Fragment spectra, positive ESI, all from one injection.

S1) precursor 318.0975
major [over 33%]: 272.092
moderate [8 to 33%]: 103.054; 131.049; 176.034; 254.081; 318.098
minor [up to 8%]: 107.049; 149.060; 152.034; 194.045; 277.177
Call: Likely formula C16H15NO6 ([M+H]+, ion C16H16NO6+). Class: Carboxylic acids and derivatives. Estimated probability 1.00. Elutes at 217 s.
Fragment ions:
  103.054 C8H7+
  107.049 C7H7O+
  131.049 C9H7O+
  176.034 C9H6NO3+
  194.045 C9H8NO4+
  254.081 C15H12NO3+
  272.092 C15H14NO4+
  318.098 precursor
Candidates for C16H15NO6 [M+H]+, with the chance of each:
  O=C(O)c1cc(O)c(O)c(NC(Cc2ccccc2)C(=O)O)c1 (in silico): 0.23
  other: 0.77

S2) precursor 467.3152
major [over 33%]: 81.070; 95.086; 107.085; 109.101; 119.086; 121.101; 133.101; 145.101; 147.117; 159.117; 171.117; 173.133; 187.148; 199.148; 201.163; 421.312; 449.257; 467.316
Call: Composition C30H43O4+; not identified further. Estimated probability 1.00. Elutes at 234 s.
Fragment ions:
  81.070 C6H9+
  95.086 C7H11+
  107.085 C8H11+
  109.101 C8H13+
  119.086 C9H11+
  171.117 C13H15+
  173.133 C13H17+
  187.148 C14H19+
  199.148 C15H19+
  201.163 C15H21+
  467.316 precursor

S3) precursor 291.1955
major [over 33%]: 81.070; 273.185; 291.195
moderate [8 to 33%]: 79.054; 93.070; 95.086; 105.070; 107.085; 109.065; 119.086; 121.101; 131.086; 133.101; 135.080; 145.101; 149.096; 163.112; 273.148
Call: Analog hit: Isopetasol | CC(C)=C1CC2(C)C(=CC1=O)CCC(O)C2C | [M+H]+ | delta +56.0262 | +C3H4O. That gives C18H26O3 ([M+H]+). The link is tentative. Elutes at 221 s.
Fragment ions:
  79.054 C6H7+
  81.070 C6H9+
  93.070 C7H9+
  95.086 C7H11+
  105.070 C8H9+
  107.085 C8H11+
  109.065 C7H9O+
  119.086 C9H11+
  135.080 C9H11O+
  149.096 C10H13O+
  163.112 C11H15O+
  273.185 C18H25O2+
  291.195 precursor

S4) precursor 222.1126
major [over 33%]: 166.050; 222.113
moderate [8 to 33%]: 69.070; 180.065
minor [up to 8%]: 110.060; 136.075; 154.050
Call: Composition C12H16NO3+; not identified further. Estimated probability 1.00. Elutes at 223 s.
Fragment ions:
  69.070 C5H9+
  154.050 C7H8NO3+
  166.050 C8H8NO3+
  180.065 C9H10NO3+
  222.113 precursor

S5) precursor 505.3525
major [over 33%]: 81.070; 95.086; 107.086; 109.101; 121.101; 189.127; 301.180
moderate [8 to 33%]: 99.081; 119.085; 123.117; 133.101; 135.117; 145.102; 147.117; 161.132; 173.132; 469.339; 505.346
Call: Likely formula C30H48O6 ([M+H]+, ion C30H49O6+). Estimated probability 0.82. Elutes at 222 s.
Fragment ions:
  81.070 C6H9+
  95.086 C7H11+
  99.081 C6H11O+
  107.086 C8H11+
  109.101 C8H13+
  119.085 C9H11+
  173.132 C13H17+
  189.127 C13H17O+
  301.180 C19H25O3+
  505.346 precursor

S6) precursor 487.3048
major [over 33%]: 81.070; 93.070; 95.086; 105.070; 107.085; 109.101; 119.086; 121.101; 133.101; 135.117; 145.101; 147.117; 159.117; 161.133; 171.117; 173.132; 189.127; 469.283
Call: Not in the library, but it fragments like Alisol C monoacetate (CC(=O)OC(CC(C)C1=C2CC(O)C3C4(C)CCC(=O)C(C)(C)C4CCC3(C)C2(C)CC1=O)C1OC1(C)C) offset by -42.0470 = -C3H6. Ion C29H43O6+, neutral C29H42O6. The formula is firmer than the structure. Elutes at 230 s.
Fragment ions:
  81.070 C6H9+
  93.070 C7H9+
  95.086 C7H11+
  105.070 C8H9+
  107.085 C8H11+
  109.101 C8H13+
  119.086 C9H11+
  171.117 C13H15+
  173.132 C13H17+

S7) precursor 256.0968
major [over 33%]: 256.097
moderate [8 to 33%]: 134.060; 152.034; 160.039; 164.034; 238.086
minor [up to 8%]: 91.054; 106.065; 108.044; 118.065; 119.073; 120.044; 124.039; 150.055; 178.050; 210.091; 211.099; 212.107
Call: Composition C15H14NO3+; not identified further. Estimated probability 1.00. Elutes at 230 s.
Fragment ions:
  91.054 C7H7+
  106.065 C7H8N+
  108.044 C6H6NO+
  118.065 C8H8N+
  119.073 C8H9N+•
  120.044 C7H6NO+
  124.039 C6H6NO2+
  134.060 C8H8NO+
  150.055 C8H8NO2+
  152.034 C7H6NO3+
  160.039 C9H6NO2+
  164.034 C8H6NO3+
  178.050 C9H8NO3+
  210.091 C14H12NO+
  211.099 C14H13NO+•
  212.107 C14H14NO+
  238.086 C15H12NO2+
  256.097 precursor

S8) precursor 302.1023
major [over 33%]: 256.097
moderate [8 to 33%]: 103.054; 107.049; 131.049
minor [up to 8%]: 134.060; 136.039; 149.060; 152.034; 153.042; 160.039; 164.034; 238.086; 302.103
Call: Likely formula C16H15NO5 ([M+H]+, ion C16H16NO5+). Estimated probability 0.99. Elutes at 231 s.
Fragment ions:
  103.054 C8H7+
  107.049 C7H7O+
  131.049 C9H7O+
  134.060 C8H8NO+
  136.039 C7H6NO2+
  149.060 C9H9O2+
  160.039 C9H6NO2+
  164.034 C8H6NO3+
  238.086 C15H12NO2+
  256.097 C15H14NO3+
  302.103 precursor
Candidates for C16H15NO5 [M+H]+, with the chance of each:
  O=C(O)c1ccc(O)c(NC(Cc2ccccc2)C(=O)O)c1: 0.14
  other: 0.86

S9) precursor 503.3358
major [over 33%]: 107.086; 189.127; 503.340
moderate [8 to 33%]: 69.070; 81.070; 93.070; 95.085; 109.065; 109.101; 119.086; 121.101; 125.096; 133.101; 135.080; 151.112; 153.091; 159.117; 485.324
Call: Not annotated. Elutes at 224 s.

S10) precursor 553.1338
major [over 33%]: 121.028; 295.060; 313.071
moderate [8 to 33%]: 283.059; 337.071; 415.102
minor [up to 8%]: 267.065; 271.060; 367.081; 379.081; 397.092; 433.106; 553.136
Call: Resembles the [M+H]+ spectrum of Vitexin 2''-O-p-coumarate (O=C(C=Cc1ccc(O)cc1)OC1C(c2c(O)cc(O)c3c(=O)cc(-c4ccc(O)cc4)oc23)OC(CO)C(O)C1O, m/z 579.1497); the precursor differs by -C2H2. So [M+H]+ of C28H24O12. Suggests C2H2 fewer. The formula is firmer than the structure. Elutes at 218 s.
Fragment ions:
  121.028 C7H5O2+
  267.065 C16H11O4+
  271.060 C15H11O5+
  295.060 C17H11O5+
  313.071 C17H13O6+
  337.071 C19H13O6+
  367.081 C20H15O7+
  379.081 C21H15O7+
  397.092 C21H17O8+
  415.102 C21H19O9+
  553.136 precursor

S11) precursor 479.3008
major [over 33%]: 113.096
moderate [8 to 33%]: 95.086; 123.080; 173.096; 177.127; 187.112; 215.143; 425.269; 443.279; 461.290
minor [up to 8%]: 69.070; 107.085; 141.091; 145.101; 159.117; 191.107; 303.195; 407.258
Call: Composition C27H43O7+; not identified further. Class: Steroids and steroid derivatives. Estimated probability 0.99. Elutes at 214 s.
Fragment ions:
  69.070 C5H9+
  95.086 C7H11+
  107.085 C8H11+
  113.096 C7H13O+
  123.080 C8H11O+
  141.091 C8H13O2+
  173.096 C12H13O+
  177.127 C12H17O+
  187.112 C13H15O+
  191.107 C12H15O2+
  215.143 C15H19O+
  303.195 C19H27O3+
  407.258 C27H35O3+
  425.269 C27H37O4+
  443.279 C27H39O5+
  461.290 C27H41O6+

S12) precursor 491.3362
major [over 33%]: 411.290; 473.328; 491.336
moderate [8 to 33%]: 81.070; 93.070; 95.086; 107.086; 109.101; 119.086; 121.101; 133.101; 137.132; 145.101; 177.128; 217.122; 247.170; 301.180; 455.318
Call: Composition C29H47O6+; not identified further. Estimated probability 0.99. Elutes at 229 s.
Fragment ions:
  81.070 C6H9+
  93.070 C7H9+
  95.086 C7H11+
  107.086 C8H11+
  109.101 C8H13+
  119.086 C9H11+
  137.132 C10H17+
  177.128 C12H17O+
  217.122 C14H17O2+
  247.170 C16H23O2+
  301.180 C19H25O3+
  411.290 C27H39O3+
  491.336 precursor

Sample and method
Source given for the study: environmental samples
Acquired on: Q Exactive
Preparation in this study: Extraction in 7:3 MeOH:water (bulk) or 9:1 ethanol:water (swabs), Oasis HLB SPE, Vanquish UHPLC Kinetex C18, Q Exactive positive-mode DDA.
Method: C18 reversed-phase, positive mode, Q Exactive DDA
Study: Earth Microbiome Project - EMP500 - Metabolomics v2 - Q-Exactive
